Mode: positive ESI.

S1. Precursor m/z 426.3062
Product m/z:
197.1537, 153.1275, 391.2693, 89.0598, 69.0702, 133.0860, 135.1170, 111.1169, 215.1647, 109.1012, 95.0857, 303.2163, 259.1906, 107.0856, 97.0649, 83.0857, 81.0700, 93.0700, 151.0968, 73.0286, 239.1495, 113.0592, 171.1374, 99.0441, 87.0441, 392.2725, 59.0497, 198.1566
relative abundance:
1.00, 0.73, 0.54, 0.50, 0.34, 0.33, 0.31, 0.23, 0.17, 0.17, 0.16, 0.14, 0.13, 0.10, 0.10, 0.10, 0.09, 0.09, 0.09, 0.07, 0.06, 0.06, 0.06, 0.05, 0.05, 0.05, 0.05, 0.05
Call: C20H44NO8+; most likely C20H40O8 as [M+NH4]+. No structure assigned. Estimated probability 0.97. RT = 252 s.
Peak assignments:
59.0497: C3H7O+
69.0702: C5H9+
73.0286: C3H5O2+
81.0700: C6H9+
83.0857: C6H11+
87.0441: C4H7O2+
89.0598: C4H9O2+
93.0700: C7H9+
95.0857: C7H11+
97.0649: C6H9O+
99.0441: C5H7O2+
107.0856: C8H11+
109.1012: C8H13+
111.1169: C8H15+
113.0592: C6H9O2+
133.0860: C6H13O3+
135.1170: C10H15+
151.0968: C6H15O4+
153.1275: C10H17O+
171.1374: C10H19O2+
197.1537: C12H21O2+
215.1647: C12H23O3+
239.1495: C10H23O6+
391.2693: C20H39O7+ (loss of H2O + NH3)
Possible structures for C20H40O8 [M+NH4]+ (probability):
O=C(CCCCCCCCCO)OCCOCCOCCOCCOCCO (in silico): 11%
something else: 89%

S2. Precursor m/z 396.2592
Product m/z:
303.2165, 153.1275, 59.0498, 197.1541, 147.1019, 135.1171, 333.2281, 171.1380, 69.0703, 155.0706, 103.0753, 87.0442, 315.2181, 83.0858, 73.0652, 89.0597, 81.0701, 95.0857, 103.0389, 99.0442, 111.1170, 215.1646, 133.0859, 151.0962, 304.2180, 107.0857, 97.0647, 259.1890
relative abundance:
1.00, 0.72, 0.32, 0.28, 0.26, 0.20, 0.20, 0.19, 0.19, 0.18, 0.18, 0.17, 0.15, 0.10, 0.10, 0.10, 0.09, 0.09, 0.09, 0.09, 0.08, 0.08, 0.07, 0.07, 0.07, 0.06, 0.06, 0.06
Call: C18H38NO8+; most likely C18H34O8 as [M+NH4]+. No structure assigned. Likely class: Carboxylic acids and derivatives. Estimated probability 0.96. RT = 254 s.
Peak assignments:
59.0498: C3H7O+
69.0703: C5H9+
73.0652: C4H9O+
81.0701: C6H9+
83.0858: C6H11+
87.0442: C4H7O2+
89.0597: C4H9O2+
95.0857: C7H11+
97.0647: C6H9O+
99.0442: C5H7O2+
103.0389: C4H7O3+
103.0753: C5H11O2+
107.0857: C8H11+
111.1170: C8H15+
133.0859: C6H13O3+
135.1171: C10H15+
147.1019: C7H15O3+
151.0962: C6H15O4+
153.1275: C10H17O+
155.0706: C8H11O3+
171.1380: C10H19O2+
197.1541: C12H21O2+
215.1646: C12H23O3+
303.2165: C16H31O5+ (loss of C2H7NO3)
333.2281: C17H33O6+ (loss of CH5NO2)

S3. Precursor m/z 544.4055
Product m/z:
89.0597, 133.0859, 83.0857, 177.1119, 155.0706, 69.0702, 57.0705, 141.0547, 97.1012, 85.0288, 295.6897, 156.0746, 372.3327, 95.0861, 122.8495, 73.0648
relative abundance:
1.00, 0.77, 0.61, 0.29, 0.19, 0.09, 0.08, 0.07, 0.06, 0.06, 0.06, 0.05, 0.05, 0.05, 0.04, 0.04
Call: C26H58NO10+; most likely C26H54O10 as [M+NH4]+. No structure assigned. Estimated probability 0.96. RT = 270 s.
Peak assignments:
57.0705: C4H9+
69.0702: C5H9+
83.0857: C6H11+
85.0288: C4H5O2+
89.0597: C4H9O2+
95.0861: C7H11+
97.1012: C7H13+
133.0859: C6H13O3+
141.0547: C7H9O3+
155.0706: C8H11O3+
177.1119: C8H17O4+
Possible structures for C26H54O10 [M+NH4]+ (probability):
CCCCCCCCC(O)COCCOCCOCCOCCOCCOCCOCCOCCO: 34%
OCCCCCCCCCCOCCOCCOCCOCCOCCOCCOCCOCCO (in silico): 5%
something else: 61%

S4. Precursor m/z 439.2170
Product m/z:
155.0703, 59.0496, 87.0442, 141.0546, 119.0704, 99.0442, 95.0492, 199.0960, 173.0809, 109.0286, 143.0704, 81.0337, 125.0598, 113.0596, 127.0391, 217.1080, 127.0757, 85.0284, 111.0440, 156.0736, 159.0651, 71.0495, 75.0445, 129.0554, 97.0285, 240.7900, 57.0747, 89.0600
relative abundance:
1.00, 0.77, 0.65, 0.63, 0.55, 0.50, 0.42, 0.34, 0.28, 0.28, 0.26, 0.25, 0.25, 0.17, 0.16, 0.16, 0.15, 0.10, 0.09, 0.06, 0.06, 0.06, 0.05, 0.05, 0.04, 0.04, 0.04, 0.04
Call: Best ion formula, uncertain: C19H35O11+. Estimated probability 0.81. RT = 316 s.
Peak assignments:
59.0496: C3H7O+
71.0495: C4H7O+
75.0445: C3H7O2+
81.0337: C5H5O+
85.0284: C4H5O2+
87.0442: C4H7O2+
95.0492: C6H7O+
97.0285: C5H5O2+
99.0442: C5H7O2+
109.0286: C6H5O2+
111.0440: C6H7O2+
113.0596: C6H9O2+
119.0704: C5H11O3+
125.0598: C7H9O2+
127.0391: C6H7O3+
127.0757: C7H11O2+
129.0554: C6H9O3+
141.0546: C7H9O3+
143.0704: C7H11O3+
155.0703: C8H11O3+
159.0651: C7H11O4+
173.0809: C8H13O4+
199.0960: C10H15O4+
217.1080: C10H17O5+

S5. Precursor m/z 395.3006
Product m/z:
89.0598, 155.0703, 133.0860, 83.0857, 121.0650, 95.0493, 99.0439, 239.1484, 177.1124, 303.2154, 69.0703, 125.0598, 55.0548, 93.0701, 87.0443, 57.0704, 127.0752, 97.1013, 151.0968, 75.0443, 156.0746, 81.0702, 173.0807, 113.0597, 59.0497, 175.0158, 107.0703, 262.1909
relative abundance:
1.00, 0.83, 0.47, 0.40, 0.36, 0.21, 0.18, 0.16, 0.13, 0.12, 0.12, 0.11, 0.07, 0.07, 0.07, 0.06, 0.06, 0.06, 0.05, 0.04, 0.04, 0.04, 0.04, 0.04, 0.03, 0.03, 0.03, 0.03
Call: C20H43O7+; most likely C20H42O7 as [M+H]+. No structure assigned. Estimated probability 0.96. RT = 261 s.
Peak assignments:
55.0548: C4H7+
57.0704: C4H9+
69.0703: C5H9+
75.0443: C3H7O2+
83.0857: C6H11+
87.0443: C4H7O2+
89.0598: C4H9O2+
93.0701: C7H9+
95.0493: C6H7O+
97.1013: C7H13+
99.0439: C5H7O2+
121.0650: C8H9O+
125.0598: C7H9O2+
127.0752: C7H11O2+
133.0860: C6H13O3+
151.0968: C6H15O4+
155.0703: C8H11O3+
177.1124: C8H17O4+
239.1484: C10H23O6+
Possible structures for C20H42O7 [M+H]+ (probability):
OCCCCCCCCCCOCCOCCOCCOCCOCCO (in silico): 16%
CCCCCCCCC(O)COCCOCCOCCOCCOCCO: 4%
something else: 80%

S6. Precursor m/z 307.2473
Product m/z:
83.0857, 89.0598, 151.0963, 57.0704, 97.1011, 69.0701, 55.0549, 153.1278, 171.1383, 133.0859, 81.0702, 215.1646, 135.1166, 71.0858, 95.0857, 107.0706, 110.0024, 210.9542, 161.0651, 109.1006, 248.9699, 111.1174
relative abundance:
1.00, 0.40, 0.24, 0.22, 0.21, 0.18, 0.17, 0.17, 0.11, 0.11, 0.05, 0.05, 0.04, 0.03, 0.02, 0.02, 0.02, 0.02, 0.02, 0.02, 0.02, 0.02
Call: C16H35O5+; most likely C16H34O5 as [M+H]+. No structure assigned. Estimated probability 0.90. RT = 250 s.
Peak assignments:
55.0549: C4H7+
57.0704: C4H9+
69.0701: C5H9+
81.0702: C6H9+
83.0857: C6H11+
89.0598: C4H9O2+
97.1011: C7H13+
133.0859: C6H13O3+
135.1166: C10H15+
151.0963: C6H15O4+
153.1278: C10H17O+
Possible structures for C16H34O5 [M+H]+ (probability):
10-[2-[2-(2-hydroxyethoxy)ethoxy]ethoxy]decan-1-ol, OCCCCCCCCCCOCCOCCOCCO (in silico): 13%
something else: 87%

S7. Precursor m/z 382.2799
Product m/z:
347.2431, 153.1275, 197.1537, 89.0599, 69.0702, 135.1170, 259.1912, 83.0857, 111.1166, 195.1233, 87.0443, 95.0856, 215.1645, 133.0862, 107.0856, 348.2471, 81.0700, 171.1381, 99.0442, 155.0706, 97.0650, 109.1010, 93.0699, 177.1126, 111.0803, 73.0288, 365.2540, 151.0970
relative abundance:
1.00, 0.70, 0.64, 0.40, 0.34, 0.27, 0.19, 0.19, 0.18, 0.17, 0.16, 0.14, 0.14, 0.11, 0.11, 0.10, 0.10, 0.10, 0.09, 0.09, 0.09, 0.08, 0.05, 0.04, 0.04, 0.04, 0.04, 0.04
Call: C18H40NO7+; most likely C18H36O7 as [M+NH4]+. No structure assigned. Estimated probability 0.98. RT = 250 s.
Peak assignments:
69.0702: C5H9+
81.0700: C6H9+
83.0857: C6H11+
87.0443: C4H7O2+
89.0599: C4H9O2+
93.0699: C7H9+
95.0856: C7H11+
97.0650: C6H9O+
99.0442: C5H7O2+
107.0856: C8H11+
109.1010: C8H13+
111.0803: C7H11O+
111.1166: C8H15+
133.0862: C6H13O3+
135.1170: C10H15+
153.1275: C10H17O+
155.0706: C8H11O3+
171.1381: C10H19O2+
177.1126: C8H17O4+
195.1233: C8H19O5+
197.1537: C12H21O2+
347.2431: C18H35O6+ (loss of H2O + NH3)
Possible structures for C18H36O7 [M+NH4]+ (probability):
O=C(CCCCCCCCCO)OCCOCCOCCOCCO: 28%
something else: 72%

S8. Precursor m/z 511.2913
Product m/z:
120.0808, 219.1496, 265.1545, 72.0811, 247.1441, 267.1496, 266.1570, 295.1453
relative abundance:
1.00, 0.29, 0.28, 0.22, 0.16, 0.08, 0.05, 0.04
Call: C28H39N4O5+; most likely C28H38N4O5 as [M+H]+. No structure assigned. Estimated probability 1.00. RT = 258 s.
Peak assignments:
72.0811: C4H10N+
120.0808: C8H10N+
219.1496: C13H19N2O+
247.1441: C14H19N2O2+
265.1545: C14H21N2O3+
267.1496: C17H19N2O+
Possible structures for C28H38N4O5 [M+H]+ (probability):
CC(C)C(N)C(=O)NC(Cc1ccccc1)C(=O)NC(Cc1ccccc1)C(=O)NC(C(=O)O)C(C)C (in silico): 20%
Bilaid A, CC(C)C(NC(=O)C(N)Cc1ccccc1)C(=O)NC(C(=O)NC(Cc1ccccc1)C(=O)O)C(C)C: 5%
something else: 75%

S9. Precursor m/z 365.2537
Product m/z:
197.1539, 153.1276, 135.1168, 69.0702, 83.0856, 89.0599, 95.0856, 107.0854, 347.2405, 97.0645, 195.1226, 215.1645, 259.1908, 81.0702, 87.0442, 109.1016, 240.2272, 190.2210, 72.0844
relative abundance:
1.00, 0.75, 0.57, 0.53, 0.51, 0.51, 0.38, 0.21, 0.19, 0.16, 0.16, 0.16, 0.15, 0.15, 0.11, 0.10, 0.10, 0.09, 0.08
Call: C18H37O7+; most likely C18H36O7 as [M+H]+. No structure assigned. Estimated probability 0.98. RT = 253 s.
Peak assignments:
69.0702: C5H9+
81.0702: C6H9+
83.0856: C6H11+
87.0442: C4H7O2+
89.0599: C4H9O2+
95.0856: C7H11+
97.0645: C6H9O+
107.0854: C8H11+
109.1016: C8H13+
135.1168: C10H15+
153.1276: C10H17O+
195.1226: C8H19O5+
197.1539: C12H21O2+
215.1645: C12H23O3+
259.1908: C14H27O4+
Possible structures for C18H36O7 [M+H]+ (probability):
O=C(CCCCCCCCCO)OCCOCCOCCOCCO: 32%
something else: 68%

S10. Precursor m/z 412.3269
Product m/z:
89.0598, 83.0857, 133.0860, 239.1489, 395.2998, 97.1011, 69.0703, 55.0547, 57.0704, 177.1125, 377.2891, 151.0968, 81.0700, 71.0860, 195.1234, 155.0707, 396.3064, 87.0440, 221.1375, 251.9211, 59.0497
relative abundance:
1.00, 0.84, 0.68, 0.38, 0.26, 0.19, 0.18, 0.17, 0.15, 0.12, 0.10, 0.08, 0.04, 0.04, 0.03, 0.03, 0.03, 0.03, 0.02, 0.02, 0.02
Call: C20H46NO7+; most likely C20H42O7 as [M+NH4]+. No structure assigned. Estimated probability 0.99. RT = 258 s.
Peak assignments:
55.0547: C4H7+
57.0704: C4H9+
69.0703: C5H9+
81.0700: C6H9+
83.0857: C6H11+
89.0598: C4H9O2+
97.1011: C7H13+
133.0860: C6H13O3+
151.0968: C6H15O4+
177.1125: C8H17O4+
239.1489: C10H23O6+
377.2891: C20H41O6+ (loss of H2O + NH3)
395.2998: C20H43O7+ (loss of NH3)
Possible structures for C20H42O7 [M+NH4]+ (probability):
OCCCCCCCCCCOCCOCCOCCOCCOCCO (in silico): 9%
CCCCCCCCC(O)COCCOCCOCCOCCOCCO: 7%
something else: 84%

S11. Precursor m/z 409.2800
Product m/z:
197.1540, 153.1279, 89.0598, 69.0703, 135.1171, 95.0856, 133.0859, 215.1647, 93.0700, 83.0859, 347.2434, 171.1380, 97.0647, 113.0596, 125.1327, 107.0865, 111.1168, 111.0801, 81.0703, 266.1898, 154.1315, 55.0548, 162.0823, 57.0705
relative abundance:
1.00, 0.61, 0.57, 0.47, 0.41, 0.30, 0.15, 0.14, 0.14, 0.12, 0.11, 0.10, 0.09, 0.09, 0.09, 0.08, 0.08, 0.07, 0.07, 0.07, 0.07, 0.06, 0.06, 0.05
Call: C20H41O8+; most likely C20H40O8 as [M+H]+. No structure assigned. Likely class: Fatty Acyls. Estimated probability 0.97. RT = 255 s.
Peak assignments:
55.0548: C4H7+
57.0705: C4H9+
69.0703: C5H9+
81.0703: C6H9+
83.0859: C6H11+
89.0598: C4H9O2+
93.0700: C7H9+
95.0856: C7H11+
97.0647: C6H9O+
107.0865: C8H11+
111.0801: C7H11O+
111.1168: C8H15+
113.0596: C6H9O2+
125.1327: C9H17+
133.0859: C6H13O3+
135.1171: C10H15+
153.1279: C10H17O+
171.1380: C10H19O2+
197.1540: C12H21O2+
215.1647: C12H23O3+
347.2434: C18H35O6+ (loss of C2H6O2)

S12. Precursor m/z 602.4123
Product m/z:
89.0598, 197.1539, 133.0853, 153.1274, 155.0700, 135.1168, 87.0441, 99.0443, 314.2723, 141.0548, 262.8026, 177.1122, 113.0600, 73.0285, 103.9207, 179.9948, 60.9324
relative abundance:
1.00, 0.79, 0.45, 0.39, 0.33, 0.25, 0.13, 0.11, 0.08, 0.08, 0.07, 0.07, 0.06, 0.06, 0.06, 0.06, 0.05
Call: C28H60NO12+; most likely C28H56O12 as [M+NH4]+. No structure assigned. Estimated probability 0.94. RT = 268 s.
Peak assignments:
73.0285: C3H5O2+
87.0441: C4H7O2+
89.0598: C4H9O2+
99.0443: C5H7O2+
113.0600: C6H9O2+
133.0853: C6H13O3+
135.1168: C10H15+
141.0548: C7H9O3+
153.1274: C10H17O+
155.0700: C8H11O3+
177.1122: C8H17O4+
197.1539: C12H21O2+

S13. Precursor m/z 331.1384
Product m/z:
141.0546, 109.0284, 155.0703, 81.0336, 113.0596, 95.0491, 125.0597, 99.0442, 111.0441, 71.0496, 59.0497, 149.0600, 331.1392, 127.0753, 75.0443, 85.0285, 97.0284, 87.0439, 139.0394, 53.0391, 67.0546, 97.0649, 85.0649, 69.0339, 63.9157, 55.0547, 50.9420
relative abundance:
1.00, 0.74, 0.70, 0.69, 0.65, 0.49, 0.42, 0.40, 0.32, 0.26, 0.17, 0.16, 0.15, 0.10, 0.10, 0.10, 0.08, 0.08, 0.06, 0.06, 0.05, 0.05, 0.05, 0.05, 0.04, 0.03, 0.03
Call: Best ion formula, uncertain: C15H23O8+. Estimated probability 0.59. RT = 332 s.
Peak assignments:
53.0391: C4H5+
59.0497: C3H7O+
67.0546: C5H7+
69.0339: C4H5O+
71.0496: C4H7O+
75.0443: C3H7O2+
81.0336: C5H5O+
85.0285: C4H5O2+
85.0649: C5H9O+
87.0439: C4H7O2+
95.0491: C6H7O+
97.0284: C5H5O2+
97.0649: C6H9O+
99.0442: C5H7O2+
109.0284: C6H5O2+
111.0441: C6H7O2+
113.0596: C6H9O2+
125.0597: C7H9O2+
127.0753: C7H11O2+
139.0394: C7H7O3+
141.0546: C7H9O3+
149.0600: C9H9O2+
155.0703: C8H11O3+
331.1392: C15H23O8+ precursor

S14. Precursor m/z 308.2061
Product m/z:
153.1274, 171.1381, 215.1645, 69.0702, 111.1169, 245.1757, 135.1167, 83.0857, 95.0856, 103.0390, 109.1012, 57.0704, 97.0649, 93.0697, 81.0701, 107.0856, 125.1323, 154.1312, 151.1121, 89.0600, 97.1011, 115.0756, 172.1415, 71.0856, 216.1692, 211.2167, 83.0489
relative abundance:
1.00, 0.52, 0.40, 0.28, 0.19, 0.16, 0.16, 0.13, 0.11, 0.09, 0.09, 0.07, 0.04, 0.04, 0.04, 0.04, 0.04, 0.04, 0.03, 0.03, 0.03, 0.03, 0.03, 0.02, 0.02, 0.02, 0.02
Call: C14H30NO6+; most likely C14H26O6 as [M+NH4]+. No structure assigned. Estimated probability 0.92. RT = 245 s.
Peak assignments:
57.0704: C4H9+
69.0702: C5H9+
81.0701: C6H9+
83.0857: C6H11+
93.0697: C7H9+
95.0856: C7H11+
97.0649: C6H9O+
103.0390: C4H7O3+
107.0856: C8H11+
109.1012: C8H13+
111.1169: C8H15+
125.1323: C9H17+
135.1167: C10H15+
153.1274: C10H17O+
171.1381: C10H19O2+
215.1645: C12H23O3+ (loss of C2H7NO3)
245.1757: C13H25O4+ (loss of CH5NO2)

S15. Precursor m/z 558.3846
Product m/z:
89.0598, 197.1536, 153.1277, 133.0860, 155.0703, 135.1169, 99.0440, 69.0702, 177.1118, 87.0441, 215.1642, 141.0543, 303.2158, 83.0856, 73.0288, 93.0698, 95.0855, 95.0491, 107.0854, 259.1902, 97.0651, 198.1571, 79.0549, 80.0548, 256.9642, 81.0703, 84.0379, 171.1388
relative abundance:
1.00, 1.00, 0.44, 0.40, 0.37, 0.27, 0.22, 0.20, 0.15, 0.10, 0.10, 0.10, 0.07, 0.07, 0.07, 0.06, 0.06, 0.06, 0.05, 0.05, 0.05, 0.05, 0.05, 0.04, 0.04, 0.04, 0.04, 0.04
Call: C26H56NO11+; most likely C26H52O11 as [M+NH4]+. No structure assigned. Estimated probability 0.96. RT = 267 s.
Peak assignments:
69.0702: C5H9+
73.0288: C3H5O2+
79.0549: C6H7+
81.0703: C6H9+
83.0856: C6H11+
87.0441: C4H7O2+
89.0598: C4H9O2+
93.0698: C7H9+
95.0491: C6H7O+
95.0855: C7H11+
97.0651: C6H9O+
99.0440: C5H7O2+
107.0854: C8H11+
133.0860: C6H13O3+
135.1169: C10H15+
141.0543: C7H9O3+
153.1277: C10H17O+
155.0703: C8H11O3+
177.1118: C8H17O4+
197.1536: C12H21O2+
215.1642: C12H23O3+
259.1902: C14H27O4+
303.2158: C16H31O5+
Possible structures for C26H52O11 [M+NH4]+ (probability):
O=C(CCCCCCCCCO)OCCOCCOCCOCCOCCOCCOCCOCCO (in silico): 14%
something else: 86%

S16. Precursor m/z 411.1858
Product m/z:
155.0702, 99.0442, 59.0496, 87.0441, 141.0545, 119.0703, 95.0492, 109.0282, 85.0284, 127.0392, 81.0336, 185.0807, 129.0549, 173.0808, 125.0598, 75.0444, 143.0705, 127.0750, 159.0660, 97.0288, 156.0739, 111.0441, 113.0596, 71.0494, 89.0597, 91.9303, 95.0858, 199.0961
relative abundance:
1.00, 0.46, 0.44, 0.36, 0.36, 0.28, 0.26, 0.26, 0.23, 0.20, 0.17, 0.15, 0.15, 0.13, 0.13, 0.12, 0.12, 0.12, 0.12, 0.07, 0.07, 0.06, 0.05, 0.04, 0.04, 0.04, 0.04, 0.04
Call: Best ion formula, uncertain: C17H31O11+. Estimated probability 0.79. RT = 299 s.
Peak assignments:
59.0496: C3H7O+
71.0494: C4H7O+
75.0444: C3H7O2+
81.0336: C5H5O+
85.0284: C4H5O2+
87.0441: C4H7O2+
89.0597: C4H9O2+
95.0492: C6H7O+
97.0288: C5H5O2+
99.0442: C5H7O2+
109.0282: C6H5O2+
111.0441: C6H7O2+
113.0596: C6H9O2+
119.0703: C5H11O3+
125.0598: C7H9O2+
127.0392: C6H7O3+
127.0750: C7H11O2+
129.0549: C6H9O3+
141.0545: C7H9O3+
143.0705: C7H11O3+
155.0702: C8H11O3+
159.0660: C7H11O4+
173.0808: C8H13O4+
185.0807: C9H13O4+

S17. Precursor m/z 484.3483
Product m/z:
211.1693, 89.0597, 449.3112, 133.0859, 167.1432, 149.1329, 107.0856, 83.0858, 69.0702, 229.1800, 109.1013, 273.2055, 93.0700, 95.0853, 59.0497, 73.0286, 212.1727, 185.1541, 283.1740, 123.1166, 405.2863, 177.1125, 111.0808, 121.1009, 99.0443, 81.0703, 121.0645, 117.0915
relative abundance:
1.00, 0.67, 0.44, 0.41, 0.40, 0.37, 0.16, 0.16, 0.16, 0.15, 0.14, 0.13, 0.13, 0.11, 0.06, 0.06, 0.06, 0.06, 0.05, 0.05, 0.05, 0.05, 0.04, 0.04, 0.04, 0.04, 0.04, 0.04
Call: C23H50NO9+; most likely C23H46O9 as [M+NH4]+. No structure assigned. Estimated probability 0.98. RT = 273 s.
Peak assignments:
59.0497: C3H7O+
69.0702: C5H9+
73.0286: C3H5O2+
83.0858: C6H11+
89.0597: C4H9O2+
93.0700: C7H9+
95.0853: C7H11+
99.0443: C5H7O2+
107.0856: C8H11+
109.1013: C8H13+
111.0808: C7H11O+
121.1009: C9H13+
123.1166: C9H15+
133.0859: C6H13O3+
149.1329: C11H17+
167.1432: C11H19O+
177.1125: C8H17O4+
185.1541: C11H21O2+
211.1693: C13H23O2+
229.1800: C13H25O3+
283.1740: C12H27O7+
405.2863: C21H41O7+ (loss of C2H9NO2)
449.3112: C23H45O8+ (loss of H2O + NH3)

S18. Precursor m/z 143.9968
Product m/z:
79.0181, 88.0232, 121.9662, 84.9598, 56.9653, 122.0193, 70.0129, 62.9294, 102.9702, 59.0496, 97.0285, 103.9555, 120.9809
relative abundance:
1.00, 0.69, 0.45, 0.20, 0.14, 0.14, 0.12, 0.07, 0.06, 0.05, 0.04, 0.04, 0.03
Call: Unassigned. RT = 321 s

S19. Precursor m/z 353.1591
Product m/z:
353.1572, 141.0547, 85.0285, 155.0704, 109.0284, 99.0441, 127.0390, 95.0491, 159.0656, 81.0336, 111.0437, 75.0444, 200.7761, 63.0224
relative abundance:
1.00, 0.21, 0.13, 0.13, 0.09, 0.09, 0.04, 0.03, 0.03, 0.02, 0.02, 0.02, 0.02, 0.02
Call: No confident match or formula. RT = 289 s

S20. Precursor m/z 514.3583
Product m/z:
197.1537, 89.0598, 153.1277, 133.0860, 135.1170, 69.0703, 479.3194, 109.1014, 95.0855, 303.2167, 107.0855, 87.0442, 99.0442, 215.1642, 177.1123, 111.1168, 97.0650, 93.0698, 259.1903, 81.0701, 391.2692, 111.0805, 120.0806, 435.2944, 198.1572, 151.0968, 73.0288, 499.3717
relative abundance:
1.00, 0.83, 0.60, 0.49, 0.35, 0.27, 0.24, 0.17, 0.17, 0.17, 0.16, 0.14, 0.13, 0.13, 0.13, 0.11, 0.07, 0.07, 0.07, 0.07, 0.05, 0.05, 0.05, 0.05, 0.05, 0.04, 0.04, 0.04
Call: C24H52NO10+; most likely C24H48O10 as [M+NH4]+. No structure assigned. Estimated probability 0.98. RT = 259 s.
Peak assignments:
69.0703: C5H9+
73.0288: C3H5O2+
81.0701: C6H9+
87.0442: C4H7O2+
89.0598: C4H9O2+
93.0698: C7H9+
95.0855: C7H11+
97.0650: C6H9O+
99.0442: C5H7O2+
107.0855: C8H11+
109.1014: C8H13+
111.0805: C7H11O+
111.1168: C8H15+
133.0860: C6H13O3+
135.1170: C10H15+
151.0968: C6H15O4+
153.1277: C10H17O+
177.1123: C8H17O4+
197.1537: C12H21O2+
215.1642: C12H23O3+
259.1903: C14H27O4+
435.2944: C22H43O8+ (loss of C2H9NO2)
Possible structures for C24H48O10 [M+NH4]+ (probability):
O=C(CCCCCCCCCO)OCCOCCOCCOCCOCCOCCOCCO (in silico): 12%
something else: 88%

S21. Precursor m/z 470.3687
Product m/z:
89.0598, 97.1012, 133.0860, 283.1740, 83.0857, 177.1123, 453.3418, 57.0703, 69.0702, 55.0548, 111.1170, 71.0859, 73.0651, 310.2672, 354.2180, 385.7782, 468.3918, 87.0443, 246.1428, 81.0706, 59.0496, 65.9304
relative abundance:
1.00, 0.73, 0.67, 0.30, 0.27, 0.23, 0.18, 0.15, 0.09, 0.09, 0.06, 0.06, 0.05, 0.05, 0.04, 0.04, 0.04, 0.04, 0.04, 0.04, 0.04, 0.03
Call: C23H52NO8+; most likely C23H48O8 as [M+NH4]+. No structure assigned. Estimated probability 0.98. RT = 279 s.
Peak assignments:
55.0548: C4H7+
57.0703: C4H9+
69.0702: C5H9+
71.0859: C5H11+
73.0651: C4H9O+
83.0857: C6H11+
89.0598: C4H9O2+
97.1012: C7H13+
111.1170: C8H15+
133.0860: C6H13O3+
177.1123: C8H17O4+
283.1740: C12H27O7+
453.3418: C23H49O8+ (loss of NH3)
Possible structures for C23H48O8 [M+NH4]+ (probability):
CCCCCCCCCC(O)COCCOCCOCCOCCOCCOCCO: 26%
OCCCCCCCCCCCOCCOCCOCCOCCOCCOCCO (in silico): 9%
something else: 65%

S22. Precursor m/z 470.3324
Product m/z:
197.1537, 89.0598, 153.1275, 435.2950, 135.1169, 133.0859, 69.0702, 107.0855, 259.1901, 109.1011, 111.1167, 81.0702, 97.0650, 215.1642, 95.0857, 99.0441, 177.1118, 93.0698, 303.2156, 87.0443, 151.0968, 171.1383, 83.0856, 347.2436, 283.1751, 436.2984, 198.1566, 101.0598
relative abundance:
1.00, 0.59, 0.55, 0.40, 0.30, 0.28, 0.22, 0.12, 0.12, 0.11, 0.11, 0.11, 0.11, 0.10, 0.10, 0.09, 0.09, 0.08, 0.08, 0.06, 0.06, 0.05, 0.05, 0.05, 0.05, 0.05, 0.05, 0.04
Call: C22H48NO9+; most likely C22H44O9 as [M+NH4]+. No structure assigned. Estimated probability 0.98. RT = 257 s.
Peak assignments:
69.0702: C5H9+
81.0702: C6H9+
83.0856: C6H11+
87.0443: C4H7O2+
89.0598: C4H9O2+
93.0698: C7H9+
95.0857: C7H11+
97.0650: C6H9O+
99.0441: C5H7O2+
107.0855: C8H11+
109.1011: C8H13+
111.1167: C8H15+
133.0859: C6H13O3+
135.1169: C10H15+
151.0968: C6H15O4+
153.1275: C10H17O+
171.1383: C10H19O2+
177.1118: C8H17O4+
197.1537: C12H21O2+
215.1642: C12H23O3+
283.1751: C12H27O7+
435.2950: C22H43O8+ (loss of H2O + NH3)
Possible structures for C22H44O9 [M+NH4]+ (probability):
O=C(CCCCCCCCCO)OCCOCCOCCOCCOCCOCCO (in silico): 12%
something else: 88%

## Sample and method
Species: Homo sapiens
MS platform: Q Exactive
Preparation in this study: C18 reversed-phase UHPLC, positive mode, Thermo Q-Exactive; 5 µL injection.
Time: 16:00
Method: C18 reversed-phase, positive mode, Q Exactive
Data set: SEED - - part 1 Jan 2018
